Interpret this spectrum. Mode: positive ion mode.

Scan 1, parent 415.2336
(79.0545 12) = C6H7+; (81.0702 18) = C6H9+; (83.0495 12) = C5H7O+; (83.0858 27) = C6H11+; (85.0650 10) = C5H9O+; (93.0699 21) = C7H9+; (95.0493 11) = C6H7O+; (95.0859 12) = C7H11+; (97.1015 86) = C7H13+; (99.0443 12) = C5H7O2+; (105.0701 7) = C8H9+; (107.0858 35) = C8H11+; (109.0648 15) = C7H9O+; (109.1014 11) = C8H13+; (111.0806 13) = C7H11O+; (119.0858 11) = C9H11+; (121.0652 8) = C8H9O+; (121.1016 13) = C9H13+; (123.0437 9) = C7H7O2+; (123.0806 12) = C8H11O+; (125.0963 100) = C8H13O+; (133.1011 14) = C10H13+; (135.0805 23) = C9H11O+; (139.1118 7) = C9H15O+; (149.0965 12) = C10H13O+; (151.0388 12) = C8H7O3+; (153.0915 11) = C9H13O2+; (161.0970 10) = C11H13O+; (171.1019 11) = C9H15O3+; (175.1123 9) = C12H15O+; (189.1122 55) = C9H17O4+; (189.1282 9) = C13H17O+; (227.1281 31) = C12H19O4+; (263.1279 11); (357.2047 8); (397.2250 9)
Interpretation: The ion is C21H35O8+. Estimated probability 0.95. RT 263 s.

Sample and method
Species named by the depositors: Homo sapiens
MS platform: Q Exactive
Study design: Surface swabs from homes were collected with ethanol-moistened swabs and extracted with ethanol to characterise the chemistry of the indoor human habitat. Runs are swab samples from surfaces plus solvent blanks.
Material: surface swab
Setting: house
Extract: ethanol
Dataset: Homechem LCMS data
Tags: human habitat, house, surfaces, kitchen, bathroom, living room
